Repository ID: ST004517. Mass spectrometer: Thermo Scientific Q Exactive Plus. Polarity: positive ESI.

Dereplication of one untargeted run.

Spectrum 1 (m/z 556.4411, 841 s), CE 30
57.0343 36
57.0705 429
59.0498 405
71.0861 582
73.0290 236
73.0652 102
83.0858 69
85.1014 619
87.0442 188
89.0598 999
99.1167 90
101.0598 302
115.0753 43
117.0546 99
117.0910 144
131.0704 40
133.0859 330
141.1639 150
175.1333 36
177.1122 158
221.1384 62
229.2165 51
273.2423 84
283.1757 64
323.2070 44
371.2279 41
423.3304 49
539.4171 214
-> Likely formula C28H58O9 ([M+NH4]+, ion C28H62NO9+). Class: Organooxygen compounds. Confidence 0.97.
Assigned peaks: 57.0705 = C4H9+; 59.0498 = C3H7O+; 71.0861 = C5H11+; 73.0290 = C3H5O2+; 73.0652 = C4H9O+; 83.0858 = C6H11+; 85.1014 = C6H13+; 87.0442 = C4H7O2+; 89.0598 = C4H9O2+; 99.1167 = C7H15+; 101.0598 = C5H9O2+; 115.0753 = C6H11O2+; 117.0546 = C5H9O3+; 117.0910 = C6H13O2+; 141.1639 = C10H21+; 177.1122 = C8H17O4+; 221.1384 = C10H21O5+; 229.2165 = C14H29O2+; 273.2423 = C16H33O3+; 283.1757 = C12H27O7+; 371.2279 = C16H35O9+; 423.3304 = C22H47O7+; 539.4171 = C28H59O9+
Candidates for C28H58O9 [M+NH4]+, with the chance of each: CCCCCCCCCCOCC(C)OCC(C)OCCOCCOCCOCCOCCOCCO, p=0.43; Octaethylene glycol monododecyl ether, CCCCCCCCCCCCOCCOCCOCCOCCOCCOCCOCCOCCO, p=0.05; something else, p=0.52

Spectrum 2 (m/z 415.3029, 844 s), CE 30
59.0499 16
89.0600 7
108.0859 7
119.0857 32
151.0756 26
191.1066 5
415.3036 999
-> Likely formula C21H44O6 ([M+Na]+, ion C21H44NaO6+). Class: Organooxygen compounds. This ion alone may not settle the call. Confidence 0.91.
Assigned peaks: 59.0499 = C3H7O+; 119.0857 = C9H11+; 151.0756 = C9H11O2+; 415.3036 = precursor

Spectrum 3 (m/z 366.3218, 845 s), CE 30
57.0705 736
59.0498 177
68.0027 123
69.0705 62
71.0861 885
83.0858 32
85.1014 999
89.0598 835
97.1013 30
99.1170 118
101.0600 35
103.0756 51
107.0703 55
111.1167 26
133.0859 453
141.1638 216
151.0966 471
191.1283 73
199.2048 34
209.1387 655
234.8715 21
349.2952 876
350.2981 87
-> Likely formula C19H40O5 ([M+NH4]+, ion C19H44NO5+). Class: Organooxygen compounds. Confidence 0.96.
Assigned peaks: 57.0705 = C4H9+; 59.0498 = C3H7O+; 69.0705 = C5H9+; 71.0861 = C5H11+; 85.1014 = C6H13+; 99.1170 = C7H15+; 103.0756 = C5H11O2+; 107.0703 = C4H11O3+; 141.1638 = C10H21+; 151.0966 = C6H15O4+; 191.1283 = C9H19O4+; 209.1387 = C9H21O5+; 349.2952 = C19H41O5+

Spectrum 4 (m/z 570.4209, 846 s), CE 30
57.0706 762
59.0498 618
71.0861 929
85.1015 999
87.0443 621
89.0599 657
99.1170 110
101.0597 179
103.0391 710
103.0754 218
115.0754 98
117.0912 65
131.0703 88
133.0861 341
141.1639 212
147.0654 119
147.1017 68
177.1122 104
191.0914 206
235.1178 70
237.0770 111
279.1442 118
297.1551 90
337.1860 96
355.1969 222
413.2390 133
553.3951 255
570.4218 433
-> Likely formula C28H56O10 ([M+NH4]+, ion C28H60NO10+). Class: Carboxylic acids and derivatives. Confidence 0.93.
Assigned peaks: 57.0706 = C4H9+; 59.0498 = C3H7O+; 71.0861 = C5H11+; 85.1015 = C6H13+; 87.0443 = C4H7O2+; 89.0599 = C4H9O2+; 99.1170 = C7H15+; 101.0597 = C5H9O2+; 103.0391 = C4H7O3+; 103.0754 = C5H11O2+; 115.0754 = C6H11O2+; 117.0912 = C6H13O2+; 131.0703 = C6H11O3+; 141.1639 = C10H21+; 147.0654 = C6H11O4+; 147.1017 = C7H15O3+; 177.1122 = C8H17O4+; 191.0914 = C8H15O5+; 235.1178 = C10H19O6+; 237.0770 = C12H13O5+; 279.1442 = C12H23O7+; 297.1551 = C12H25O8+; 355.1969 = C15H31O9+; 413.2390 = C18H37O10+; 553.3951 = C28H57O10+; 570.4218 = precursor

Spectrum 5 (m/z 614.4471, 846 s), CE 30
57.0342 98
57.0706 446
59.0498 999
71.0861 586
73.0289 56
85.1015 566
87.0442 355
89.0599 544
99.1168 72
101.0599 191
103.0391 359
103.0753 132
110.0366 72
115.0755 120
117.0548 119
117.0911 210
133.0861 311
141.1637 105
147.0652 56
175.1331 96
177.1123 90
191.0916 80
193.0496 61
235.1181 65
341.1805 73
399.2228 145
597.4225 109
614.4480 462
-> Likely formula C30H60O11 ([M+NH4]+, ion C30H64NO11+). Class: Carboxylic acids and derivatives. Confidence 0.98.
Assigned peaks: 57.0342 = C3H5O+; 57.0706 = C4H9+; 59.0498 = C3H7O+; 71.0861 = C5H11+; 73.0289 = C3H5O2+; 85.1015 = C6H13+; 87.0442 = C4H7O2+; 89.0599 = C4H9O2+; 99.1168 = C7H15+; 101.0599 = C5H9O2+; 103.0391 = C4H7O3+; 103.0753 = C5H11O2+; 115.0755 = C6H11O2+; 117.0548 = C5H9O3+; 117.0911 = C6H13O2+; 141.1637 = C10H21+; 147.0652 = C6H11O4+; 175.1331 = C9H19O3+; 177.1123 = C8H17O4+; 191.0916 = C8H15O5+; 193.0496 = C10H9O4+; 235.1181 = C10H19O6+; 341.1805 = C14H29O9+; 399.2228 = C17H35O10+; 597.4225 = C30H61O11+; 614.4480 = precursor
Candidates for C30H60O11 [M+NH4]+, with the chance of each: CCCCCCCCCCOCC(C)OCC(C)OCCOCCOCCOCCOCCOCCOCC(=O)O (in silico), p=0.15; something else, p=0.85
